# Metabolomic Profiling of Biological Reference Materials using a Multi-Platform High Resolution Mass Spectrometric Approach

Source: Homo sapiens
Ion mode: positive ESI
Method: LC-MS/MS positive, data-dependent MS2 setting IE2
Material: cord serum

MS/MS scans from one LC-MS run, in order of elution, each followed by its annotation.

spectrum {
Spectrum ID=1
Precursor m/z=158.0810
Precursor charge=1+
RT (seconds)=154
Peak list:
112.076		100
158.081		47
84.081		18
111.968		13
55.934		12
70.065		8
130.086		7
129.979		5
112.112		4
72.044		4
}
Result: Composition C7H12NO3+; not identified further. (p = 1.00)

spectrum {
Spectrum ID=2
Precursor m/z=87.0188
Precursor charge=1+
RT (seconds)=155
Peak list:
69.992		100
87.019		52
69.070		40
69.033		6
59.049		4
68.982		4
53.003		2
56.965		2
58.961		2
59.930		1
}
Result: C2H3N2O2+; most likely C2H2N2O2 as [M+H]+. No structure assigned. (p = 0.92)

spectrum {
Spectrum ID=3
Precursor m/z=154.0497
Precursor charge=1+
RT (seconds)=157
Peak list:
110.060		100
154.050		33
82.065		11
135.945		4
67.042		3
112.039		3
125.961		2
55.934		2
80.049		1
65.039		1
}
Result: Peaks explained: 110.060 C6H8NO+, 82.065 C5H8N+. Composition C7H8NO3+; not identified further. (p = 1.00)

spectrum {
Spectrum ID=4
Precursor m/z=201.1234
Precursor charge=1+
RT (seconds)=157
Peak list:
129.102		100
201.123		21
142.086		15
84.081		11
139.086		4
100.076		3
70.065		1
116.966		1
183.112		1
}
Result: Fragments: 142.086 C7H12NO2+, 129.102 C6H13N2O+, 84.081 C5H10N+. Composition C9H17N2O3+; not identified further. Class: Carboxylic acids and derivatives. (p = 0.99)

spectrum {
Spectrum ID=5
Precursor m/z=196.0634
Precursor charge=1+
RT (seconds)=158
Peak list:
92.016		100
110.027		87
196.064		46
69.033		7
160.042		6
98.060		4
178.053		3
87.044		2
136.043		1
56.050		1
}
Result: C6H14NO4S+; most likely C6H13NO4S as [M+H]+. No structure assigned. (p = 0.92).
Chance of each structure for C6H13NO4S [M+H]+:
0.14 CC(CC(=O)O)S(=O)(=O)CCN (in silico)
0.86 other

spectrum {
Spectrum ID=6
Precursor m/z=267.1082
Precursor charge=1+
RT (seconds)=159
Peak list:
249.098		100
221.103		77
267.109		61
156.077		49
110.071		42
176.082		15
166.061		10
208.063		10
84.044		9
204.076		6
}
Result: Composition C11H15N4O4+; not identified further. Class: Carboxylic acids and derivatives. (p = 1.00).
Chance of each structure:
0.06 O=C1CCC(C(=O)NC(Cc2cnc[nH]2)C(=O)O)N1 as [M+H]+
0.06 Glutamylhistidine, NC(CCC(=O)O)C(=O)NC(Cc1c[nH]cn1)C(=O)O as [M+H-H2O]+
0.88 other

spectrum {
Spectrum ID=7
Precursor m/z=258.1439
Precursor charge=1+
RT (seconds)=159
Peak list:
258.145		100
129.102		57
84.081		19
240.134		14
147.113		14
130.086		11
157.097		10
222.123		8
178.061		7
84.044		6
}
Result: Composition C11H20N3O4+; not identified further. Class: Carboxylic acids and derivatives. (p = 1.00)

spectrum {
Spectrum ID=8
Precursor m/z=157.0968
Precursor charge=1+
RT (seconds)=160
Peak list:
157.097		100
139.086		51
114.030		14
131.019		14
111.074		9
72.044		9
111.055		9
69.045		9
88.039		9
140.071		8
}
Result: Peaks explained: 139.086 C7H11N2O+, 111.055 C5H7N2O+, 72.044 C3H6NO+. Composition C7H13N2O2+; not identified further. (p = 0.97)

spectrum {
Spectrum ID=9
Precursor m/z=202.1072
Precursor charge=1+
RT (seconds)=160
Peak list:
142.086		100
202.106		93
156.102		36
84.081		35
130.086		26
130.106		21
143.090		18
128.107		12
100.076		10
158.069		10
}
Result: Fragments: 156.102 C8H14NO2+, 142.086 C7H12NO2+, 130.086 C6H12NO2+, 84.081 C5H10N+. C9H16NO4+; most likely C9H15NO4 as [M+H]+. No structure assigned. Class: Carboxylic acids and derivatives. (p = 0.94)

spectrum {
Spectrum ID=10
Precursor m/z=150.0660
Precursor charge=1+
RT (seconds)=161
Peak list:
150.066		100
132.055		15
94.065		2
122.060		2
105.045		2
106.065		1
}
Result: C7H8N3O+; most likely C7H7N3O as [M+H]+. No structure assigned. (p = 0.94).
Chance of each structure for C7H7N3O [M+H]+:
0.09 3H-imidazo[4,5-c]pyridin-7-ylmethanol, OCc1cncc2[nH]cnc12
0.05 1H-imidazo[4,5-b]pyridin-2-ylmethanol, OCc1nc2ncccc2[nH]1
0.86 other

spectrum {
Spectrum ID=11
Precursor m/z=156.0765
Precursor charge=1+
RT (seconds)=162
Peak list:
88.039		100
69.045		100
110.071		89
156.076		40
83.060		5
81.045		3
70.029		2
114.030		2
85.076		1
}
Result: [M+H]+ of 3-(1-Pyrazolyl)-alanine (C6H9N3O2); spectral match. NC(Cn1cccn1)C(=O)O Stereochemistry is not determined. (Carboxylic acids and derivatives) Co-elutes with 6, which gives this ion as a fragment: possibly formed in the source.

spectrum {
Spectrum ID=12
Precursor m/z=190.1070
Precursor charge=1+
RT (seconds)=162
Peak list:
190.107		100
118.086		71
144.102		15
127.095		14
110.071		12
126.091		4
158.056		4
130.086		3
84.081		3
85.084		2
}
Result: Fragment formulas: 144.102 C7H14NO2+, 130.086 C6H12NO2+, 126.091 C7H12NO+, 118.086 C5H12NO2+. Composition C8H16NO4+; not identified further. (p = 1.00)
